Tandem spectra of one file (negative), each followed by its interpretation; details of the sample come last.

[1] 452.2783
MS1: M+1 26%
196.0376 93 C5H11NO5P-
214.0478 22
255.2327 999 C16H31O2-
452.2769 361 C21H43NO7P- (precursor)
ID: Lipid: LPE 16:0 (C21H44NO7P, [M-H]-). The spectrum gives chain length, not branching or attachment site. RT = 198 s Energy setting: 25.

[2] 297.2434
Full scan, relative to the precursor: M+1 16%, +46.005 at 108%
115.9535 8
160.9749 17
168.0331 9
180.7893 8
251.2384 70 C17H31O- (loss of CH2O2)
253.2182 12
253.2538 15 C17H33O- (loss of CO2)
277.9843 6
279.2327 8 C18H31O2- (loss of H2O)
297.2435 999 C18H33O3- (precursor)
ID: Ion formula C18H33O3-; adduct and structure open. (p = 0.99). RT = 198 s Energy setting: 25.

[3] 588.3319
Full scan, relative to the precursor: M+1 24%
224.0685 44 C7H15NO5P-
242.0789 40 C7H17NO6P-
259.2427 50 C19H31-
301.2167 34
303.2326 999 C20H31O2-
452.2764 29
528.3093 520 C27H47NO7P- (loss of C2H4O2)
ID: LPC 20:4, C28H50NO7P, [M+HCOO]-; lysophosphatidylcholine by its class-specific fragments. Double-bond position and branching are not determined. RT = 210 s Energy setting: 25.

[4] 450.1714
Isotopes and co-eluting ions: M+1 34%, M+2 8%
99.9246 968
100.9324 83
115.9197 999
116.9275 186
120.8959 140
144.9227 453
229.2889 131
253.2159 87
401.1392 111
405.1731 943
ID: No confident match or formula. RT = 218 s Energy setting: 25.

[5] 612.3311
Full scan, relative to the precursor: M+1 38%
224.0691 74 C7H15NO5P-
227.7368 47
227.7590 34
229.1979 43
242.0805 58 C7H17NO6P-
283.2418 296
301.2208 36
327.2328 999 C22H31O2-
480.3042 68
552.3101 619 C29H47NO7P- (loss of C2H4O2)
ID: Lipid: LPC 22:6 (C30H50NO7P, [M+HCOO]-). Double-bond position and branching are not determined. RT = 220 s Energy setting: 25.

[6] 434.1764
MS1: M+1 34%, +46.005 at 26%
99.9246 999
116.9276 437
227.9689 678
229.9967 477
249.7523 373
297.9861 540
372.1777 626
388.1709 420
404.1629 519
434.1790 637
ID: No annotation. RT = 220 s Energy setting: 25.

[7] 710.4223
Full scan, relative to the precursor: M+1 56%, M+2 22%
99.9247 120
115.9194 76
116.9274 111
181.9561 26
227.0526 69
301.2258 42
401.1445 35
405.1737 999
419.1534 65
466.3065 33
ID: Not annotated. RT = 223 s Energy setting: 25.

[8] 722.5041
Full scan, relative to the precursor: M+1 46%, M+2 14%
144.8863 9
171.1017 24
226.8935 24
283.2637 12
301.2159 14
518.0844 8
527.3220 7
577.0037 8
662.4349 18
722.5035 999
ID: No annotation. RT = 224 s Energy setting: 25.

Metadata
Mass spectrometer: Thermo Q Exactive Plus Orbitrap
Study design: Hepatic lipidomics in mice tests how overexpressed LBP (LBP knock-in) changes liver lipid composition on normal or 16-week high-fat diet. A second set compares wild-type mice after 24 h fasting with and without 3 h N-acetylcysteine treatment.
Sample metadata: run type: pooled QC; method: negative mode, reversed phase C18; material: Liver; chromatography: Reversed phase; ACQUITY UPLC CSH C18 (100 x 2.1mm,1.7um)
Title: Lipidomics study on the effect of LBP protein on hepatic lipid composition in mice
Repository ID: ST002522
